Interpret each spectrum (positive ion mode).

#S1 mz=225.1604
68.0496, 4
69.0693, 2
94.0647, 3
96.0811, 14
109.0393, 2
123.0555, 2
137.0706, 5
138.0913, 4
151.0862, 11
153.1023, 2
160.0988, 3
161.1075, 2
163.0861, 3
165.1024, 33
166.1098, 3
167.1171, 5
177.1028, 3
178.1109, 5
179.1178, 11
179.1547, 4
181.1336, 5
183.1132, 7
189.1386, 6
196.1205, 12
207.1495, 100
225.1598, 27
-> Likely formula C12H20N2O2 ([M+H]+, ion C12H21N2O2+). Class: Diazines. It comes off at 5.4 min.
Peaks:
- 225.1598: precursor
- 207.1495: C12H19N2O+ loss of H2O
- 196.1205: C10H16N2O2+•
- 189.1386: C12H17N2+ loss of 2 H2O
- 183.1132: C9H15N2O2+ loss of C3H6
- 181.1336: C10H17N2O+ loss of C2H4O
- 179.1547: C11H19N2+ loss of CH2O2
- 179.1178: C10H15N2O+ loss of C2H6O
- 167.1171: C9H15N2O+ loss of C3H6O
- 165.1024: C9H13N2O+ loss of C3H8O
- 151.0862: C8H11N2O+ loss of C4H10O
- 137.0706: C7H9N2O+ loss of C5H12O
- 96.0811: C6H10N+

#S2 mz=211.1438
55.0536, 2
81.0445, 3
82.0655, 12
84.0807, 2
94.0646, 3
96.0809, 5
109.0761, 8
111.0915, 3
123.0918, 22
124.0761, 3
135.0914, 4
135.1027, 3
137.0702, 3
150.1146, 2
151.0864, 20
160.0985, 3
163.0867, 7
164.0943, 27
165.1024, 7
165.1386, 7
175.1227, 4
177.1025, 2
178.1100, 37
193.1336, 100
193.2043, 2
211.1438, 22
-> Likely formula C11H18N2O2 ([M+H]+, ion C11H19N2O2+). Class: Diazines. It comes off at 5.4 min.
Peaks:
- 211.1438: precursor
- 193.1336: C11H17N2O+ loss of H2O
- 178.1100: C10H14N2O+•
- 165.1386: C10H17N2+ loss of CH2O2
- 165.1024: C9H13N2O+ loss of C2H6O
- 164.0943: C9H12N2O+•
- 163.0867: C9H11N2O+ loss of C2H8O
- 151.0864: C8H11N2O+ loss of C3H8O
- 135.0914: C8H11N2+ loss of C3H8O2
- 123.0918: C7H11N2+ loss of C4H8O2
- 109.0761: C6H9N2+
- 96.0809: C6H10N+
- 82.0655: C5H8N+

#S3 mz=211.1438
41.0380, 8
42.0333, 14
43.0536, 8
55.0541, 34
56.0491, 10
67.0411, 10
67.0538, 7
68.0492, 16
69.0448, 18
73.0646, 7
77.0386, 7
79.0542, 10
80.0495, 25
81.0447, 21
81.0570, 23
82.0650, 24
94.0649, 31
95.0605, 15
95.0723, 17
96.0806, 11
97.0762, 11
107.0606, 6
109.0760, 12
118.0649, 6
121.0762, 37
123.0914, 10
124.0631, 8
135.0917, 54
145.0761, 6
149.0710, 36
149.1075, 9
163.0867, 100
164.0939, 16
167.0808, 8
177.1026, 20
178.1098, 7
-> Likely formula C11H18N2O2 ([M+H]+, ion C11H19N2O2+). Class: Diazines. It comes off at 5.3 min.
Peaks:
- 177.1026: C10H13N2O+ loss of CH6O
- 167.0808: C8H11N2O2+ loss of C3H8
- 164.0939: C9H12N2O+•
- 163.0867: C9H11N2O+ loss of C2H8O
- 149.1075: C9H13N2+ loss of C2H6O2
- 149.0710: C8H9N2O+ loss of C3H10O
- 145.0761: C9H9N2+ loss of C2H10O2
- 135.0917: C8H11N2+ loss of C3H8O2
- 123.0914: C7H11N2+ loss of C4H8O2
- 121.0762: C7H9N2+ loss of C4H10O2
- 118.0649: C8H8N+ loss of C3H11NO2
- 109.0760: C6H9N2+
- 107.0606: C6H7N2+
- 97.0762: C5H9N2+
- 96.0806: C6H10N+
- 95.0605: C5H7N2+
- 94.0649: C6H8N+
- 82.0650: C5H8N+
- 81.0447: C4H5N2+
- 80.0495: C5H6N+
- 79.0542: C6H7+
- 77.0386: C6H5+
- 73.0646: C4H9O+
- 69.0448: C3H5N2+
- 68.0492: C4H6N+
- 67.0538: C5H7+
- 56.0491: C3H6N+
- 55.0541: C4H7+
- 43.0536: C3H7+
- 42.0333: C2H4N+
- 41.0380: C3H5+

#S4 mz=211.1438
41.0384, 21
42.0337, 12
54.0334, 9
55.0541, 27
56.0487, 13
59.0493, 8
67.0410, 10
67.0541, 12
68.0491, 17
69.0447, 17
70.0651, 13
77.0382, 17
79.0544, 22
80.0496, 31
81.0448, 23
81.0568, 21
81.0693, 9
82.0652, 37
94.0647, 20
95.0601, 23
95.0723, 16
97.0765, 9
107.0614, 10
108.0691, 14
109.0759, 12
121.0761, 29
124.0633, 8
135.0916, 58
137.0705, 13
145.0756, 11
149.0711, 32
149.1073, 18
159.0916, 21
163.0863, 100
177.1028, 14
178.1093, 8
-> Likely formula C11H18N2O2 ([M+H]+, ion C11H19N2O2+). Class: Diazines. It comes off at 5.4 min.
Peaks:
- 163.0863: C9H11N2O+ loss of C2H8O
- 159.0916: C10H11N2+ loss of CH8O2
- 149.1073: C9H13N2+ loss of C2H6O2
- 149.0711: C8H9N2O+ loss of C3H10O
- 145.0756: C9H9N2+ loss of C2H10O2
- 137.0705: C7H9N2O+ loss of C4H10O
- 135.0916: C8H11N2+ loss of C3H8O2
- 121.0761: C7H9N2+ loss of C4H10O2
- 109.0759: C6H9N2+
- 97.0765: C5H9N2+
- 95.0601: C5H7N2+
- 94.0647: C6H8N+
- 82.0652: C5H8N+
- 81.0693: C6H9+
- 81.0448: C4H5N2+
- 80.0496: C5H6N+
- 79.0544: C6H7+
- 77.0382: C6H5+
- 70.0651: C4H8N+
- 69.0447: C3H5N2+
- 68.0491: C4H6N+
- 67.0541: C5H7+
- 59.0493: C3H7O+
- 56.0487: C3H6N+
- 55.0541: C4H7+
- 54.0334: C3H4N+
- 42.0337: C2H4N+
- 41.0384: C3H5+

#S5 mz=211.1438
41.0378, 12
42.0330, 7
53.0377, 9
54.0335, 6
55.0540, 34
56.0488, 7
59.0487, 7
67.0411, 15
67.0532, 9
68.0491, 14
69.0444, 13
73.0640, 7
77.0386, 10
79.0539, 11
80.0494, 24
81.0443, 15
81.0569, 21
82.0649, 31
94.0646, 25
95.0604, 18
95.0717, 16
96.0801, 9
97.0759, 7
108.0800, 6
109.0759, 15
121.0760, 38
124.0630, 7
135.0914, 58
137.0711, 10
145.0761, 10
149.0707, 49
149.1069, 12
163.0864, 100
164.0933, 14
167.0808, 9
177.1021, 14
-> Likely formula C11H18N2O2 ([M+H]+, ion C11H19N2O2+). Class: Diazines. It comes off at 5.3 min.
Peaks:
- 177.1021: C10H13N2O+ loss of CH6O
- 167.0808: C8H11N2O2+ loss of C3H8
- 164.0933: C9H12N2O+•
- 163.0864: C9H11N2O+ loss of C2H8O
- 149.1069: C9H13N2+ loss of C2H6O2
- 149.0707: C8H9N2O+ loss of C3H10O
- 145.0761: C9H9N2+ loss of C2H10O2
- 137.0711: C7H9N2O+ loss of C4H10O
- 135.0914: C8H11N2+ loss of C3H8O2
- 121.0760: C7H9N2+ loss of C4H10O2
- 109.0759: C6H9N2+
- 108.0800: C7H10N+
- 97.0759: C5H9N2+
- 96.0801: C6H10N+
- 95.0604: C5H7N2+
- 94.0646: C6H8N+
- 82.0649: C5H8N+
- 81.0443: C4H5N2+
- 80.0494: C5H6N+
- 79.0539: C6H7+
- 77.0386: C6H5+
- 73.0640: C4H9O+
- 69.0444: C3H5N2+
- 68.0491: C4H6N+
- 67.0532: C5H7+
- 59.0487: C3H7O+
- 56.0488: C3H6N+
- 55.0540: C4H7+
- 54.0335: C3H4N+
- 53.0377: C4H5+
- 42.0330: C2H4N+
- 41.0378: C3H5+

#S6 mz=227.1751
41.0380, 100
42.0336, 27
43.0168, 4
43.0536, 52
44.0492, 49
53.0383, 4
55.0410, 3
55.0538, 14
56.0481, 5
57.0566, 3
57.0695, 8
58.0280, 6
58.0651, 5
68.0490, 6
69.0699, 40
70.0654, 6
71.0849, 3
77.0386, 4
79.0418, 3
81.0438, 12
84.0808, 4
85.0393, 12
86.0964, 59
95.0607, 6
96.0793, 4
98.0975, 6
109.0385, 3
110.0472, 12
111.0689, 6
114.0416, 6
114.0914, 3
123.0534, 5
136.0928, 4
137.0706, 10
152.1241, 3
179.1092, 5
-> Likely formula C12H22N2O2 ([M+H]+, ion C12H23N2O2+). Class: Carboxylic acids and derivatives. It comes off at 5.4 min.
Peaks:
- 110.0472: C5H6N2O+•
- 95.0607: C5H7N2+
- 86.0964: C5H12N+
- 85.0393: C3H5N2O+
- 81.0438: C4H5N2+
- 77.0386: C6H5+
- 70.0654: C4H8N+
- 69.0699: C5H9+
- 68.0490: C4H6N+
- 58.0651: C3H8N+
- 58.0280: C2H4NO+
- 57.0695: C4H9+
- 55.0538: C4H7+
- 44.0492: C2H6N+
- 43.0536: C3H7+
- 42.0336: C2H4N+
- 41.0380: C3H5+

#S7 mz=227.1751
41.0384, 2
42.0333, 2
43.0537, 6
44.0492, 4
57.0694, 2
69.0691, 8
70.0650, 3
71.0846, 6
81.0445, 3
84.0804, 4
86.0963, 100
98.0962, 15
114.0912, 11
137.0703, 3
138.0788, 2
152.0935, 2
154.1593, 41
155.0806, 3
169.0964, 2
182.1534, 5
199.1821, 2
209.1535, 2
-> Likely formula C12H22N2O2 ([M+H]+, ion C12H23N2O2+). Class: Carboxylic acids and derivatives. It comes off at 5.4 min.
Peaks:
- 182.1534: C11H20NO+ loss of CH3NO
- 154.1593: C10H20N+ loss of C2H3NO2
- 114.0912: C6H12NO+
- 98.0962: C6H12N+
- 86.0963: C5H12N+
- 71.0846: C5H11+
- 69.0691: C5H9+
- 44.0492: C2H6N+
- 43.0537: C3H7+
Candidates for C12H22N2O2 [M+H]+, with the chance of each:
- Cyclo(L-leucyl-leucyl), CC(C)CC1NC(=O)C(CC(C)C)NC1=O: 0.51
- Cyclo-(Leu-Ile), CCC(C)C1N=C(O)C(CC(C)C)N=C1O: 0.04
- other: 0.45

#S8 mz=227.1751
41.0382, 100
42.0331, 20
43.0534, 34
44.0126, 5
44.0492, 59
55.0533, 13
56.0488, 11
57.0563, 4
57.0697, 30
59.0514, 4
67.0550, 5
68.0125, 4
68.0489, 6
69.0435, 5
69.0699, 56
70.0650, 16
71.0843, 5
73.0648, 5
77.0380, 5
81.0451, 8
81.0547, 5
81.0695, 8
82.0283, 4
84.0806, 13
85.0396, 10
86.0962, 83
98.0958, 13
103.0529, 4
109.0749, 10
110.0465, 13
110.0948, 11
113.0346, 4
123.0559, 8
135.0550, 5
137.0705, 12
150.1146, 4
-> Likely formula C12H22N2O2 ([M+H]+, ion C12H23N2O2+). Class: Carboxylic acids and derivatives. It comes off at 5.4 min.
Peaks:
- 123.0559: C6H7N2O+
- 113.0346: C4H5N2O2+
- 110.0465: C5H6N2O+•
- 109.0749: C6H9N2+
- 98.0958: C6H12N+
- 86.0962: C5H12N+
- 85.0396: C3H5N2O+
- 84.0806: C5H10N+
- 82.0283: C4H4NO+
- 81.0695: C6H9+
- 81.0451: C4H5N2+
- 77.0380: C6H5+
- 73.0648: C4H9O+
- 70.0650: C4H8N+
- 69.0699: C5H9+
- 68.0489: C4H6N+
- 68.0125: C3H2NO+
- 67.0550: C5H7+
- 57.0697: C4H9+
- 56.0488: C3H6N+
- 55.0533: C4H7+
- 44.0492: C2H6N+
- 44.0126: CH2NO+
- 43.0534: C3H7+
- 42.0331: C2H4N+
- 41.0382: C3H5+

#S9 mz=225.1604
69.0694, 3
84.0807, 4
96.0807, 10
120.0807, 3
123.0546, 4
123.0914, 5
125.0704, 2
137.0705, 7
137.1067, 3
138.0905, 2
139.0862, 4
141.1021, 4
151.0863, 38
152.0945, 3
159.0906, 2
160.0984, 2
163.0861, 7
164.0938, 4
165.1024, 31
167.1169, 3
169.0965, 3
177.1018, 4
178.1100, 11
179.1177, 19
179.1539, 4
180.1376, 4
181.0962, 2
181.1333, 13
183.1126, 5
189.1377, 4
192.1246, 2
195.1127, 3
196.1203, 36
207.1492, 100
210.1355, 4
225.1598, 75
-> Likely formula C12H20N2O2 ([M+H]+, ion C12H21N2O2+). Class: Diazines. It comes off at 5.3 min.
Peaks:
- 225.1598: precursor
- 207.1492: C12H19N2O+ loss of H2O
- 196.1203: C10H16N2O2+•
- 183.1126: C9H15N2O2+ loss of C3H6
- 181.1333: C10H17N2O+ loss of C2H4O
- 179.1177: C10H15N2O+ loss of C2H6O
- 178.1100: C10H14N2O+•
- 165.1024: C9H13N2O+ loss of C3H8O
- 163.0861: C9H11N2O+ loss of C3H10O
- 151.0863: C8H11N2O+ loss of C4H10O
- 137.0705: C7H9N2O+ loss of C5H12O
- 123.0914: C7H11N2+
- 123.0546: C6H7N2O+
- 96.0807: C6H10N+
- 84.0807: C5H10N+

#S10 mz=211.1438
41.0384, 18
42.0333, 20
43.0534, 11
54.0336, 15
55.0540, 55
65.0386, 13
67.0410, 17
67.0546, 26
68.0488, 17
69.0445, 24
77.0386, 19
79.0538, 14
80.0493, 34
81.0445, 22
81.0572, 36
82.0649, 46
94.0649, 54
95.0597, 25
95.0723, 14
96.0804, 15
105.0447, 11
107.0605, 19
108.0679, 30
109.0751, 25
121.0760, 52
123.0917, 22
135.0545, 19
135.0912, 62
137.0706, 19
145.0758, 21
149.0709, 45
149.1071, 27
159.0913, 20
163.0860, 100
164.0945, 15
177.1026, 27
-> Likely formula C11H18N2O2 ([M+H]+, ion C11H19N2O2+). Class: Diazines. It comes off at 5.4 min.
Peaks:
- 177.1026: C10H13N2O+ loss of CH6O
- 164.0945: C9H12N2O+•
- 163.0860: C9H11N2O+ loss of C2H8O
- 159.0913: C10H11N2+ loss of CH8O2
- 149.1071: C9H13N2+ loss of C2H6O2
- 149.0709: C8H9N2O+ loss of C3H10O
- 145.0758: C9H9N2+ loss of C2H10O2
- 137.0706: C7H9N2O+ loss of C4H10O
- 135.0912: C8H11N2+ loss of C3H8O2
- 123.0917: C7H11N2+ loss of C4H8O2
- 121.0760: C7H9N2+ loss of C4H10O2
- 109.0751: C6H9N2+
- 108.0679: C6H8N2+•
- 107.0605: C6H7N2+
- 105.0447: C6H5N2+
- 96.0804: C6H10N+
- 95.0597: C5H7N2+
- 94.0649: C6H8N+
- 82.0649: C5H8N+
- 81.0445: C4H5N2+
- 80.0493: C5H6N+
- 79.0538: C6H7+
- 77.0386: C6H5+
- 69.0445: C3H5N2+
- 68.0488: C4H6N+
- 67.0546: C5H7+
- 65.0386: C5H5+
- 55.0540: C4H7+
- 54.0336: C3H4N+
- 43.0534: C3H7+
- 42.0333: C2H4N+
- 41.0384: C3H5+

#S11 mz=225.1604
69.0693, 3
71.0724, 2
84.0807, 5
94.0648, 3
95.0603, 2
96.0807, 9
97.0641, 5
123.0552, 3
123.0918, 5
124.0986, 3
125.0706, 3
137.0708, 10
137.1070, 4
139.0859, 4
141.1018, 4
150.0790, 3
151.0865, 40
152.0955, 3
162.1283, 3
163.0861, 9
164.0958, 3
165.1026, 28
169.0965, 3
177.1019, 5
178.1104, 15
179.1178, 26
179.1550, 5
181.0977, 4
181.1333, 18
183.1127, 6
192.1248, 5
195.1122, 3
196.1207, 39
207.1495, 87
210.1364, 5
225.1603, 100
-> Likely formula C12H20N2O2 ([M+H]+, ion C12H21N2O2+). Class: Diazines. It comes off at 5.3 min.
Peaks:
- 225.1603: precursor
- 207.1495: C12H19N2O+ loss of H2O
- 196.1207: C10H16N2O2+•
- 183.1127: C9H15N2O2+ loss of C3H6
- 181.1333: C10H17N2O+ loss of C2H4O
- 181.0977: C9H13N2O2+ loss of C3H8
- 179.1178: C10H15N2O+ loss of C2H6O
- 178.1104: C10H14N2O+•
- 177.1019: C10H13N2O+ loss of C2H8O
- 165.1026: C9H13N2O+ loss of C3H8O
- 163.0861: C9H11N2O+ loss of C3H10O
- 151.0865: C8H11N2O+ loss of C4H10O
- 141.1018: C7H13N2O+ loss of C5H8O
- 139.0859: C7H11N2O+ loss of C5H10O
- 137.1070: C8H13N2+ loss of C4H8O2
- 137.0708: C7H9N2O+ loss of C5H12O
- 123.0918: C7H11N2+
- 97.0641: C6H9O+
- 96.0807: C6H10N+
- 84.0807: C5H10N+

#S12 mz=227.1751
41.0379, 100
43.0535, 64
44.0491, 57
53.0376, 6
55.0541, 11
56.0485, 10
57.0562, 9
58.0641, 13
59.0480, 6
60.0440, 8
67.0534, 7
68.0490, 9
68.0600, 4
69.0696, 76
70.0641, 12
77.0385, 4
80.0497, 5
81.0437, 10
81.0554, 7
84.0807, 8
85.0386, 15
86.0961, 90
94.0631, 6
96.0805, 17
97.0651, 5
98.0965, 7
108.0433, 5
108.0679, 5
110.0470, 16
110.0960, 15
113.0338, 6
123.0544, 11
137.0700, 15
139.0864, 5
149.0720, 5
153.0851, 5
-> Likely formula C12H22N2O2 ([M+H]+, ion C12H23N2O2+). Class: Carboxylic acids and derivatives. It comes off at 5.3 min.
Peaks:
- 139.0864: C7H11N2O+ loss of C5H12O
- 123.0544: C6H7N2O+
- 113.0338: C4H5N2O2+
- 110.0960: C7H12N+
- 110.0470: C5H6N2O+•
- 108.0433: C6H6NO+
- 98.0965: C6H12N+
- 97.0651: C6H9O+
- 96.0805: C6H10N+
- 86.0961: C5H12N+
- 85.0386: C3H5N2O+
- 84.0807: C5H10N+
- 81.0437: C4H5N2+
- 80.0497: C5H6N+
- 77.0385: C6H5+
- 70.0641: C4H8N+
- 69.0696: C5H9+
- 68.0490: C4H6N+
- 67.0534: C5H7+
- 60.0440: C2H6NO+
- 59.0480: C3H7O+
- 58.0641: C3H8N+
- 56.0485: C3H6N+
- 55.0541: C4H7+
- 53.0376: C4H5+
- 44.0491: C2H6N+
- 43.0535: C3H7+
- 41.0379: C3H5+

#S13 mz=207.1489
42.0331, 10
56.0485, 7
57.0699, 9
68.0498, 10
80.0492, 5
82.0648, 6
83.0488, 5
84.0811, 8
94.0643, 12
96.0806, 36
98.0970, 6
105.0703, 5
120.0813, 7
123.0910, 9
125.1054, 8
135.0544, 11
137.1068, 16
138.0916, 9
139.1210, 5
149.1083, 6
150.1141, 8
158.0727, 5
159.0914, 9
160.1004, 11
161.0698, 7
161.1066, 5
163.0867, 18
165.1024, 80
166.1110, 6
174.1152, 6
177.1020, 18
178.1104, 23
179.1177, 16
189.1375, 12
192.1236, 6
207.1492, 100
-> Composition C12H19N2O+; not identified further. May be an in-source fragment of S9. It comes off at 5.4 min.
Peaks:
- 207.1492: precursor
- 189.1375: C12H17N2+ loss of H2O
- 179.1177: C10H15N2O+ loss of C2H4
- 178.1104: C10H14N2O+•
- 177.1020: C10H13N2O+ loss of C2H6
- 165.1024: C9H13N2O+ loss of C3H6
- 163.0867: C9H11N2O+ loss of C3H8
- 159.0914: C10H11N2+ loss of C2H8O
- 150.1141: C9H14N2+•
- 138.0916: C8H12NO+ loss of C4H7N
- 137.1068: C8H13N2+ loss of C4H6O
- 135.0544: C7H7N2O+ loss of C5H12
- 123.0910: C7H11N2+ loss of C5H8O
- 120.0813: C8H10N+ loss of C4H9NO
- 105.0703: C8H9+
- 98.0970: C6H12N+
- 96.0806: C6H10N+
- 94.0643: C6H8N+
- 84.0811: C5H10N+
- 83.0488: C5H7O+
- 82.0648: C5H8N+
- 80.0492: C5H6N+
- 68.0498: C4H6N+
- 57.0699: C4H9+
- 56.0485: C3H6N+
- 42.0331: C2H4N+

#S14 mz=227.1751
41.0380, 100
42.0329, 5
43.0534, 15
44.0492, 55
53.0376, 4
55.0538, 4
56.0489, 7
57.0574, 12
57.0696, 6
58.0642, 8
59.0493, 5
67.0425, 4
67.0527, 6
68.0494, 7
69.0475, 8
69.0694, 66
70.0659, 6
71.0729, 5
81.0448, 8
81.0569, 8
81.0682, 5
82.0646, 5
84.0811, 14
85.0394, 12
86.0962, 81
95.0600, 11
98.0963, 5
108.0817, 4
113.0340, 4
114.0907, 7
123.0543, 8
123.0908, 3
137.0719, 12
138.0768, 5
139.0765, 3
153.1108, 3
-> Likely formula C12H22N2O2 ([M+H]+, ion C12H23N2O2+). Class: Carboxylic acids and derivatives. It comes off at 5.3 min.
Peaks:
- 123.0543: C6H7N2O+
- 114.0907: C6H12NO+
- 113.0340: C4H5N2O2+
- 98.0963: C6H12N+
- 95.0600: C5H7N2+
- 86.0962: C5H12N+
- 85.0394: C3H5N2O+
- 84.0811: C5H10N+
- 82.0646: C5H8N+
- 81.0448: C4H5N2+
- 70.0659: C4H8N+
- 69.0694: C5H9+
- 68.0494: C4H6N+
- 59.0493: C3H7O+
- 58.0642: C3H8N+
- 57.0696: C4H9+
- 56.0489: C3H6N+
- 55.0538: C4H7+
- 44.0492: C2H6N+
- 43.0534: C3H7+
- 42.0329: C2H4N+
- 41.0380: C3H5+

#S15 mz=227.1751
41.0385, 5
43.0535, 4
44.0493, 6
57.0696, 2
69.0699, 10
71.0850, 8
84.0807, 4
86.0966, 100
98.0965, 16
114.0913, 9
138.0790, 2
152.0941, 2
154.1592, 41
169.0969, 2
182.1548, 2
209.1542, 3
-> Likely formula C12H22N2O2 ([M+H]+, ion C12H23N2O2+). Class: Carboxylic acids and derivatives. It comes off at 5.4 min.
Peaks:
- 154.1592: C10H20N+ loss of C2H3NO2
- 114.0913: C6H12NO+
- 98.0965: C6H12N+
- 86.0966: C5H12N+
- 71.0850: C5H11+
- 69.0699: C5H9+
- 44.0493: C2H6N+
- 41.0385: C3H5+
Candidates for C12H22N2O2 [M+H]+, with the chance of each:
- Cyclo(L-leucyl-leucyl), CC(C)CC1NC(=O)C(CC(C)C)NC1=O: 0.51
- Cyclo-(Leu-Ile), CCC(C)C1N=C(O)C(CC(C)C)N=C1O: 0.04
- other: 0.45

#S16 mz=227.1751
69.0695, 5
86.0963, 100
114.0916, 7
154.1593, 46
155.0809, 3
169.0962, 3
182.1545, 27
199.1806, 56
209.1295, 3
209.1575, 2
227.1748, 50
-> Composition C12H23N2O2+; not identified further. Class: Carboxylic acids and derivatives. It comes off at 5.3 min.
Peaks:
- 227.1748: precursor
- 199.1806: C11H23N2O+ loss of CO
- 154.1593: C10H20N+ loss of C2H3NO2
- 114.0916: C6H12NO+
- 86.0963: C5H12N+
- 69.0695: C5H9+

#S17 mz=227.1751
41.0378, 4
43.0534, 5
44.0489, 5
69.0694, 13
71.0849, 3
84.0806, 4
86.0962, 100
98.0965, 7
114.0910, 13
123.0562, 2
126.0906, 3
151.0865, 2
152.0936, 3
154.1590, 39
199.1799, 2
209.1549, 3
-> Likely formula C12H22N2O2 ([M+H]+, ion C12H23N2O2+). Class: Carboxylic acids and derivatives. It comes off at 5.3 min.
Peaks:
- 154.1590: C10H20N+ loss of C2H3NO2
- 114.0910: C6H12NO+
- 98.0965: C6H12N+
- 86.0962: C5H12N+
- 84.0806: C5H10N+
- 69.0694: C5H9+
- 44.0489: C2H6N+
- 43.0534: C3H7+
- 41.0378: C3H5+
Candidates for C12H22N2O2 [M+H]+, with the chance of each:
- Cyclo(L-leucyl-leucyl), CC(C)CC1NC(=O)C(CC(C)C)NC1=O: 0.51
- Cyclo-(Leu-Ile), CCC(C)C1N=C(O)C(CC(C)C)N=C1O: 0.04
- other: 0.45

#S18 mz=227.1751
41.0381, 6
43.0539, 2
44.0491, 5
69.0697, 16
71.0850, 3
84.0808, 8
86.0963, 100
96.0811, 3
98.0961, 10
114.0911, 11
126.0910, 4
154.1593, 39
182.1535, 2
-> Likely formula C12H22N2O2 ([M+H]+, ion C12H23N2O2+). Class: Carboxylic acids and derivatives. It comes off at 5.3 min.
Peaks:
- 154.1593: C10H20N+ loss of C2H3NO2
- 126.0910: C7H12NO+
- 114.0911: C6H12NO+
- 98.0961: C6H12N+
- 86.0963: C5H12N+
- 84.0808: C5H10N+
- 69.0697: C5H9+
- 44.0491: C2H6N+
- 41.0381: C3H5+
Candidates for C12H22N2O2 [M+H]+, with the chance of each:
- Cyclo(L-leucyl-leucyl), CC(C)CC1NC(=O)C(CC(C)C)NC1=O: 0.51
- Cyclo-(Leu-Ile), CCC(C)C1N=C(O)C(CC(C)C)N=C1O: 0.04
- other: 0.45

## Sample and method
Species: Aspergillus section Flavi
MS platform: Agilent Quadrupole Time-of-Flight LC/MS
Material: agar culture plugs
Extract: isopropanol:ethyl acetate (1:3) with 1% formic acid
Medium: Czapek yeast agar (CYA)
Time: 7 days
Title: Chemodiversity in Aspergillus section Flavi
